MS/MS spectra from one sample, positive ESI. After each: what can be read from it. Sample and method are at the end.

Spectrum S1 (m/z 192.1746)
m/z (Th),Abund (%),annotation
192.1746,100,C13H22N+ (precursor)
174.1271,1,
170.2197,1,
149.1165,4,
148.9766,1,
148.1121,19,C10H14N+ loss of C3H8
134.0965,2,C9H12N+ loss of C4H10
133.0644,1,
121.0892,1,
92.0619,1,
The ion is C13H22N+. (p = 1.00). Observed at 8.8 min.

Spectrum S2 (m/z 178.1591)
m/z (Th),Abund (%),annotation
178.1591,100,C12H20N+ (precursor)
163.0097,1,
148.0002,1,
146.8245,1,
134.0964,7,C9H12N+ loss of C3H8
66.0073,1,
Ion C12H20N+, likely [M+H]+ of C12H19N; structure open. (p = 0.93). Observed at 9.4 min.

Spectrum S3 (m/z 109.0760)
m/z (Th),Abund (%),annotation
109.0761,100,C6H9N2+ (precursor)
92.0496,1,C6H6N+ loss of NH3
69.0450,3,C3H5N2+ loss of C3H4
68.0499,4,C4H6N+ loss of C2H3N
The ion is C6H9N2+. (p = 1.00). Observed at 11.7 min.

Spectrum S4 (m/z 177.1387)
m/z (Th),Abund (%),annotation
177.1381,83,C11H17N2+ (precursor)
160.1119,3,
151.9391,2,
134.0965,100,C9H12N+ loss of C2H5N
56.0457,2,
Ion C11H17N2+, likely [M+H]+ of C11H16N2; structure open. (p = 0.96). Observed at 11.7 min.
Candidates for C11H16N2 [M+H]+, with the chance of each: 1-(3-Methylphenyl)piperazine, Cc1cccc(N2CCNCC2)c1 42% | Ortho-Methylphenylpiperazine, Cc1ccccc1N1CCNCC1 6% | 1-(4-methylphenyl)piperazine, Cc1ccc(N2CCNCC2)cc1 5% | something else 47%

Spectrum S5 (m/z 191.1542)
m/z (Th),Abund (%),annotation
191.1540,80,C12H19N2+ (precursor)
174.1280,11,C12H16N+ loss of NH3
149.1152,6,
148.1120,100,C10H14N+ loss of C2H5N
Ion C12H19N2+, likely [M+H]+ of C12H18N2; structure open. (p = 0.96). Observed at 11.8 min.

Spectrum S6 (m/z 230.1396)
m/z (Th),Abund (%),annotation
230.1405,100,C12H16N5+ (precursor)
213.1142,2,C12H13N4+ loss of NH3
211.1255,3,
190.0975,2,
189.1132,13,C10H13N4+ loss of C2H3N
172.0862,2,C10H10N3+ loss of C2H6N2
148.0868,26,C8H10N3+ loss of C4H6N2
124.0873,3,C6H10N3+
The ion is C12H16N5+. Likely class: Diazines. (p = 1.00). Observed at 11.8 min.

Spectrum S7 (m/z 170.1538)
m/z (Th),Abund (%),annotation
170.1540,56,C10H20NO+ (precursor)
129.1467,5,
128.1434,100,C8H18N+ loss of C2H2O
111.1169,17,C8H15+ loss of C2H5NO
69.0702,34,C5H9+
60.0448,19,C2H6NO+
55.0548,3,
The ion is C10H20NO+. (p = 1.00). Observed at 11.8 min.

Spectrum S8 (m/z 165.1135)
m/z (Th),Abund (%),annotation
165.1137,100,C8H13N4+ (precursor)
149.0910,3,
149.0822,4,C7H9N4+ loss of CH4
148.0869,81,C8H10N3+ loss of NH3
147.0918,6,
142.9669,12,
125.0822,14,C5H9N4+ loss of C3H4
125.0711,5,
124.0869,46,C6H10N3+ loss of C2H3N
123.0917,7,C7H11N2+ loss of CH2N2
107.0604,22,C6H7N2+ loss of C2H6N2
83.0605,72,C4H7N2+ loss of C4H6N2
66.0342,5,C4H4N+ loss of C4H9N3
59.0609,2,
The ion is C8H13N4+. (p = 1.00). Observed at 11.8 min.

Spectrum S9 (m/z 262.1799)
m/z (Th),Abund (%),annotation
262.1801,100,C16H24NO2+ (precursor)
250.0585,1,
245.1538,3,C16H21O2+ loss of NH3
242.2212,1,
220.1700,1,
217.1591,1,
206.1171,1,
205.1237,1,
189.0907,9,C12H13O2+ loss of C4H11N
179.1062,1,C11H15O2+ loss of C5H9N
165.0910,1,C10H13O2+ loss of C6H11N
162.9929,3,
161.0961,1,C11H13O+
135.9139,1,
77.0729,1,
73.0285,1,
69.0743,1,
61.9278,1,
58.0656,27,C3H8N+
57.0704,8,C4H9+
The ion is C16H24NO2+. (p = 1.00). Observed at 11.8 min.

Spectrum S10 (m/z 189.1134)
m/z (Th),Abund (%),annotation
189.1136,100,C10H13N4+ (precursor)
174.1160,1,
173.0828,2,C9H9N4+ loss of CH4
172.0870,9,C10H10N3+ loss of NH3
171.0932,1,
149.0820,1,C7H9N4+ loss of C3H4
149.0710,2,
148.0868,13,C8H10N3+ loss of C2H3N
147.0914,1,C9H11N2+ loss of CH2N2
135.1046,1,
108.0556,2,C5H6N3+ loss of C5H7N
107.0604,10,C6H7N2+ loss of C4H6N2
83.0608,1,
66.0343,1,C4H4N+
The ion is C10H13N4+. Possibly formed in the source. (p = 1.00). Observed at 11.8 min.

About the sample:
Source: Rattus norvegicus
Instrument: Q Exactive
Preparation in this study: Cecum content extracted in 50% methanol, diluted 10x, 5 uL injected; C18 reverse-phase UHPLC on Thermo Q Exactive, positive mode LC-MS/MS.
Sample: extract: 50% MeOH; method: C18 reverse phase, positive mode, Q Exactive; material: cecum; setting: site MI
Study: CMI - SEED - Cecum Metabolomics
